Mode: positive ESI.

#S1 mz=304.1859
86.097   23 C5H12N+; 100.076   23 C5H10NO+; 101.071   12 C4H9N2O+; 127.087   10 C6H11N2O+; 132.102   22 C6H14NO2+; 145.097   100 C6H13N2O2+; 173.092   71 C7H13N2O3+; 203.139   11 C9H19N2O3+; 233.150   10 C10H21N2O4+; 245.128   7
C13H26N3O5+; most likely C13H25N3O5 as [M+H]+. No structure assigned. It comes off at 1.1 min.
Chance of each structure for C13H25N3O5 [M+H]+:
- Ala-Thr-Leu, CC(C)CC(NC(=O)C(NC(=O)C(C)N)C(C)O)C(=O)O 0.11
- Thr-Ala-Leu, CC(C)CC(NC(=O)C(C)NC(=O)C(N)C(C)O)C(=O)O 0.06
- Ala-Thr-Ile, CCC(C)C(NC(=O)C(NC(=O)C(C)N)C(C)O)C(=O)O 0.04
- not listed 0.79

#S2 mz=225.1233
84.045   60 C4H6NO+; 86.097   100 C5H12N+; 129.066   35 C5H9N2O2+; 141.066   4 C6H9N2O2+; 152.107   2; 169.134   5 C9H17N2O+; 179.118   2; 197.129   61 C10H17N2O2+; 207.114   3; 225.125   21 precursor
Composition C11H17N2O3+; not identified further. It comes off at 1.2 min.

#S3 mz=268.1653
84.081   5 C5H10N+; 125.071   8 C6H9N2O+; 126.091   5 C7H12NO+; 136.062   4; 181.134   3; 191.118   2; 209.129   100 C11H17N2O2+; 226.155   40 C11H20N3O2+; 250.155   2; 268.165   65 precursor
C13H22N3O3+; most likely C13H21N3O3 as [M+H]+. No structure assigned. It comes off at 1.2 min.
Chance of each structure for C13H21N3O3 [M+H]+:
- CC(=O)NCCCCC1NC(=O)C2CCCN2C1=O (in silico) 0.21
- not listed 0.79

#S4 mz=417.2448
86.060   24 C4H8NO+; 112.087   5 C5H10N3+; 113.071   9 C5H9N2O+; 116.071   7 C5H10NO2+; 131.082   10 C5H11N2O2+; 158.093   11 C6H12N3O2+; 175.119   46 C6H15N4O2+; 215.139   4 C10H19N2O3+; 243.134   10 C11H19N2O4+; 417.246   100 precursor
C17H33N6O6+; most likely C17H32N6O6 as [M+H]+. No structure assigned. It comes off at 1.3 min.

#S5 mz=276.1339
84.045   19 C4H6NO+; 116.034   2; 120.081   100 C8H10N+; 144.081   3; 159.092   6 C10H11N2+; 186.091   12 C12H12NO+; 203.118   2; 231.113   67 C13H15N2O2+; 259.108   79 C14H15N2O3+; 276.135   3 precursor
Composition C14H18N3O3+; not identified further. Class: Carboxylic acids and derivatives. It comes off at 1.3 min.
Chance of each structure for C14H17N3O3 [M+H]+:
- Cyclo(S-Phe-S-Gln), NC(=O)CCC1NC(=O)C(Cc2ccccc2)NC1=O 0.30
- not listed 0.70

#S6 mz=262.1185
91.054   15; 102.055   3; 130.065   16 C9H8N+; 157.076   8; 158.060   4; 175.087   28 C10H11N2O+; 198.132   6; 203.081   66 C11H11N2O2+; 245.092   100 C13H13N2O3+; 262.119   3 precursor
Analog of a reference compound (O=C(O)CNCc1c[nH]c2ccccc12); mass difference +57.0215, +C2H3NO. (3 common, 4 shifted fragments) Likely C13H15N3O3, observed as [M+H]+. The link is tentative. It comes off at 1.4 min.

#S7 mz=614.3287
86.060   16 C4H8NO+; 112.087   15 C5H10N3+; 115.087   9 C5H11N2O+; 158.092   7 C6H12N3O2+; 175.119   8 C6H15N4O2+; 215.103   10; 371.204   19; 389.215   11; 596.314   6 C31H40F2N7O3+; 614.326   100 precursor
C31H42F2N7O4+ fits the precursor and fragments; [M+H]+ of C31H41F2N7O4. Structure not assigned. It comes off at 1.4 min.

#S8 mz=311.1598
130.159   1; 137.046   2; 159.092   12 C10H11N2+; 161.108   2 C10H13N2+; 173.108   5 C11H13N2+; 177.102   11 C10H13N2O+; 203.118   3 C12H15N2O+; 263.139   1; 293.149   24 C15H21N2O4+; 311.160   100 precursor
Level 4: C15H22N2O5 | [M+H]+. It comes off at 1.4 min.

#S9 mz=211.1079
85.040   23 C3H5N2O+; 86.097   12 C5H12N+; 105.033   11 C7H5O+; 113.035   25 C4H5N2O2+; 113.107   24 C6H13N2+; 120.081   13 C8H10N+; 125.107   16 C7H13N2+; 141.102   100 C7H13N2O+; 169.097   24 C8H13N2O2+; 211.107   63 precursor
Composition C10H15N2O3+; not identified further. It comes off at 1.4 min.
Chance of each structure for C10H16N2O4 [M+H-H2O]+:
- CC(C)CC1NC(=O)C(CC(=O)O)NC1=O 0.29
- not listed 0.71

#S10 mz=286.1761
86.097   9 C5H12N+; 87.044   7 C4H7O2+; 116.071   7 C5H10NO2+; 127.087   100 C6H11N2O+; 155.082   65 C7H11N2O2+; 173.092   5 C7H13N2O3+; 229.155   26 C11H21N2O3+; 268.165   4; 269.150   5 C13H21N2O4+; 286.175   19 precursor
C13H24N3O4+; most likely C13H23N3O4 as [M+H]+. No structure assigned. It comes off at 1.4 min.
Chance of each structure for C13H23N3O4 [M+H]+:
- Gly-Pro-Ile, CCC(C)C(NC(=O)C1CCCN1C(=O)CN)C(=O)O 0.20
- Gly-Pro-Leu, CC(C)CC(NC(=O)C1CCCN1C(=O)CN)C(=O)O 0.17
- not listed 0.63

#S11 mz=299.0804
75.027   39 C3H7S+; 84.960   1; 97.029   40 C5H5O2+; 103.021   12 C4H7OS+; 107.016   2 C3H7O2S+; 115.039   3 C5H7O3+; 137.046   22 C5H5N4O+ (piece *n1cnc2c(=O)nc[nH]c21); 145.032   76 C6H9O2S+; 156.138   2; 163.042   100 C6H11O3S+ (piece *C1OC(CSC)C(O)C1O)
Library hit: 5'-Methylthioinosine; C11H14N4O4S; [M+H]+; OC1C(CSC)OC(n2cnc3c(=O)nc[nH]c32)C1O. Regioisomers cannot be ruled out by MS2. It comes off at 1.5 min.

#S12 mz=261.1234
98.060   5 C5H8NO+; 107.049   30 C7H7O+; 113.071   4 C5H9N2O+; 136.076   63 C8H10NO+; 147.044   6 C9H7O2+; 154.074   6; 155.082   18 C7H11N2O2+; 188.107   4 C12H14NO+; 233.129   14 C13H17N2O2+; 261.123   100 precursor
Formula C14H16N2O3, ion [M+H]+. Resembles cyclo(tyrosyl-prolyl) (O=C1C(Cc2ccc(O)cc2)N=C(O)C2CCCN12) but not peak for peak; possibly an isomer. It comes off at 1.5 min.

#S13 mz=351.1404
82.065   7 C5H8N+; 84.081   87 C5H10N+; 130.086   6 C6H12NO2+; 177.041   8 C7H13OS2+; 187.025   11 C8H11OS2+; 205.035   14 C8H13O2S2+; 270.098   32 C13H20NOS2+; 288.108   66 C13H22NO2S2+; 333.129   6 C14H25N2O3S2+; 351.141   100 precursor
C14H27N2O4S2+; most likely C14H26N2O4S2 as [M+H]+. No structure assigned. It comes off at 1.5 min.

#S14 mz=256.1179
109.028   2; 124.039   1; 136.039   4 C7H6NO2+; 149.060   3; 150.055   1; 175.076   2; 192.102   34 C11H14NO2+; 238.108   100 C12H16NO4+; 256.118   29 precursor
C12H18NO5+; most likely C12H17NO5 as [M+H]+. No structure assigned. Class: Carboxylic acids and derivatives. It comes off at 1.5 min.

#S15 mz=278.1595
84.045   11 C4H6NO+; 96.044   5 C5H6NO+; 98.060   6 C5H8NO+; 109.028   2; 126.055   38 C6H8NO2+; 138.055   100 C7H8NO2+; 144.066   22 C6H10NO3+; 168.066   25; 186.076   19; 204.087   23 C8H14NO5+
C12H24NO6+; most likely C12H23NO6 as [M+H]+. No structure assigned. Class: Organooxygen compounds. It comes off at 1.5 min.
Chance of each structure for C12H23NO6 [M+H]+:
- CCCCOC1OC(CO)C(O)C(O)C1NC(C)=O 0.07
- CCC(C)OC1OC(CO)C(O)C(O)C1NC(C)=O 0.06
- not listed 0.87

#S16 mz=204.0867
84.045   8 C4H6NO+; 96.044   8 C5H6NO+; 98.060   7 C5H8NO+; 109.028   4; 126.055   28 C6H8NO2+; 138.055   100 C7H8NO2+; 144.066   27 C6H10NO3+; 168.066   14 C8H10NO3+; 186.076   6 C8H12NO4+; 204.087   4 precursor
Composition C8H14NO5+; not identified further. Class: Organooxygen compounds. It comes off at 1.5 min.

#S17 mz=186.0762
96.044   12 C5H6NO+; 97.028   4 C5H5O2+; 98.060   9 C5H8NO+; 109.029   5 C6H5O2+; 126.055   25 C6H8NO2+; 127.039   4; 138.055   100 C7H8NO2+; 144.066   37 C6H10NO3+; 168.066   15 C8H10NO3+; 186.076   18 precursor
Composition C8H12NO4+; not identified further. It comes off at 1.6 min.

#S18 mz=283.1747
87.044   2 C4H7O2+; 89.060   100 C4H9O2+ (piece *CCOCCO); 107.070   2; 133.086   49 C6H13O3+ (piece *CCOCCOCCO); 151.096   1 C6H15O4+ (piece *OCCOCCOCCO); 177.112   10 C8H17O4+ (piece *CCOCCOCCOCCO); 195.123   2 C8H19O5+ (piece *OCCOCCOCCOCCO); 239.149   2 C10H23O6+; 283.175   11 precursor
Neutral formula C12H26O7 ([M+H]+); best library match Hexaethylene glycol, SMILES OCCOCCOCCOCCOCCOCCO. It comes off at 1.6 min.

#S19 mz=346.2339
86.097   100 C5H12N+; 116.071   2; 120.066   2; 199.180   65 C11H23N2O+; 215.139   4 C10H19N2O3+; 227.176   21 C12H23N2O2+; 233.150   3; 300.180   2; 328.223   3
C16H32N3O5+; most likely C16H31N3O5 as [M+H]+. No structure assigned. It comes off at 1.6 min.

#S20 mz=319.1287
182.084   7; 209.072   4 C13H9N2O+; 211.087   79 C13H11N2O+; 219.054   11; 241.097   17 C14H13N2O2+; 247.087   11 C16H11N2O+; 265.097   12 C16H13N2O2+; 283.107   4 C16H15N2O3+; 301.118   34 C16H17N2O4+; 319.129   100 precursor
C16H19N2O5+; most likely C16H18N2O5 as [M+H]+. No structure assigned. It comes off at 1.6 min.
Chance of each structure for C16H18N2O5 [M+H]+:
- 1-(1H-perimidin-2-yl)pentane-1,2,3,4,5-pentol, OCC(O)C(O)C(O)C(O)C1=Nc2cccc3cccc(c23)N1 0.16
- 1-(9H-pyrido[3,4-b]indol-1-yl)pentane-1,2,3,4,5-pentol, OCC(O)C(O)C(O)C(O)c1nccc2c1[nH]c1ccccc12 (in silico) 0.13
- 1-(1H-benzo[f]benzimidazol-2-yl)pentane-1,2,3,4,5-pentol, OCC(O)C(O)C(O)C(O)c1nc2cc3ccccc3cc2[nH]1 0.13
- OCc1cc2c([nH]c3ccccc32)c(C(O)C(O)C(O)CO)n1 0.06
- not listed 0.52

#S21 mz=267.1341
160.100   4; 173.107   2; 185.107   4 C12H13N2+; 187.087   4 C11H11N2O+; 189.102   63 C11H13N2O+; 203.118   5 C12H15N2O+; 219.113   7 C12H15N2O2+; 231.113   5 C13H15N2O2+; 249.123   12 C13H17N2O3+; 267.134   100 precursor
C13H19N2O4+; most likely C13H18N2O4 as [M+H]+. No structure assigned. It comes off at 1.6 min.
Chance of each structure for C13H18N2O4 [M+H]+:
- Cc1cc2nc(C(O)C(O)C(O)CO)[nH]c2cc1C (in silico) 0.20
- not listed 0.80

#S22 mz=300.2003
86.097   30; 89.060   100 C4H9O2+; 116.071   88; 133.086   62 C6H13O3+; 157.134   36; 177.112   20; 185.129   10; 195.124   4 C8H19O5+; 239.149   4; 283.175   63 C12H27O7+
Composition C12H30NO7+; not identified further. It comes off at 1.6 min.

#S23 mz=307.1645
86.097   4; 98.097   78 C6H12N+; 123.044   4; 136.076   8 C8H10NO+; 147.044   4 C9H7O2+; 165.055   11 C9H9O3+; 190.123   32 C12H16NO+; 236.128   100 C13H18NO3+; 261.160   11 C15H21N2O2+; 307.164   46 precursor
C16H23N2O4+; most likely C16H22N2O4 as [M+H]+. No structure assigned. It comes off at 1.7 min.
Chance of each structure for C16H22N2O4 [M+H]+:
- NC1(C(=O)NC(Cc2ccc(O)cc2)C(=O)O)CCCCC1 (in silico) 0.19
- not listed 0.81

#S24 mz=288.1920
75.056   11 C2H7N2O+; 86.097   26 C5H12N+; 118.086   8 C5H12NO2+; 143.118   100 C7H15N2O+; 170.060   1; 171.113   20 C8H15N2O2+
C13H26N3O4+; most likely C13H25N3O4 as [M+H]+. No structure assigned. It comes off at 1.7 min.
Chance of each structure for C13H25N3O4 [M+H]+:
- Gly-Ile-Val, CCC(C)C(NC(=O)CN)C(=O)NC(C(=O)O)C(C)C 0.23
- Gly-Leu-Val, CC(C)CC(NC(=O)CN)C(=O)NC(C(=O)O)C(C)C 0.07
- not listed 0.70

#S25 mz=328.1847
86.097   60 C5H12N+; 116.071   100 C5H10NO2+; 128.107   32 C7H14NO+; 139.123   10 C8H15N2+; 173.092   24 C7H13N2O3+; 185.165   48 C10H21N2O+; 195.113   17 C10H15N2O2+; 213.160   23 C11H21N2O2+; 264.160   11; 310.165   16
C15H26N3O5+; most likely C15H25N3O5 as [M+H]+. No structure assigned. It comes off at 1.7 min.

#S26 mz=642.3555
112.087   15 C5H10N3+; 113.071   11 C5H9N2O+; 175.119   7 C6H15N4O2+; 210.124   12; 235.119   11; 252.146   6; 336.203   9; 354.214   13 C16H28N5O4+; 624.347   11 C33H44F2N7O3+; 642.358   100 precursor
Best formula C33H45F2N7O4 as [M+H]+; not identified further. It comes off at 1.7 min.

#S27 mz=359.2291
86.097   100 C5H12N+; 118.086   25 C5H12NO2+; 129.066   10 C5H9N2O2+; 129.102   14 C6H13N2O+; 143.118   29 C7H15N2O+; 171.113   67 C8H15N2O2+; 189.123   38 C8H17N2O3+; 197.129   12 C10H17N2O2+; 203.139   17 C9H19N2O3+; 242.150   21 C11H20N3O3+
C16H31N4O5+; most likely C16H30N4O5 as [M+H]+. No structure assigned. It comes off at 1.7 min.

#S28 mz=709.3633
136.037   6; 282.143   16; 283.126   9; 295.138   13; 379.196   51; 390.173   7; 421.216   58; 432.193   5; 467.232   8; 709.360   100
No confident match or formula. It comes off at 1.7 min.

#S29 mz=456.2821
86.097   53 C5H12N+; 131.118   14 C6H15N2O+; 166.087   2; 169.134   3; 171.113   1; 208.096   3; 215.139   100 C10H19N2O3+; 225.124   7 C11H17N2O3+; 229.154   2; 242.150   17 C11H20N3O3+
Composition C21H38N5O6+; not identified further. It comes off at 1.7 min.

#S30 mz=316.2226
84.081   2; 86.097   100 C5H12N+; 116.071   5 C5H10NO2+; 126.091   3; 173.129   3; 189.123   1; 199.181   54 C11H23N2O+; 203.139   12 C9H19N2O3+; 227.176   21 C12H23N2O2+; 298.176   1
C15H30N3O4+; most likely C15H29N3O4 as [M+H]+. No structure assigned. Class: Polypeptides. It comes off at 1.8 min.
Chance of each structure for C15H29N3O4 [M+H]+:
- Ile-Ile-Ala, CCC(C)C(N)C(=O)NC(C(=O)NC(C)C(=O)O)C(C)CC 0.09
- Leu-Leu-Ala, CC(C)CC(N)C(=O)NC(CC(C)C)C(=O)NC(C)C(=O)O 0.06
- Ile-Leu-Ala, CCC(C)C(N)C(=O)NC(CC(C)C)C(=O)NC(C)C(=O)O 0.06
- Leu-Ile-Ala, CCC(C)C(NC(=O)C(N)CC(C)C)C(=O)NC(C)C(=O)O 0.05
- not listed 0.74

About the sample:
Organism: Amycolatopsis
Instrument: Q-Exactive
Study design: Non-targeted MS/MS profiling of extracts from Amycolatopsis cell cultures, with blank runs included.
Preparation in this study: Cell culture extracts analysed by LC-MS/MS on a Q-Exactive instrument.
Method: Q-Exactive LC-MS/MS
Material: cell culture extract
Dataset: Amycolatopsis Extracts
Tags: Amycolatopsis, LC-MS/MS, extracts
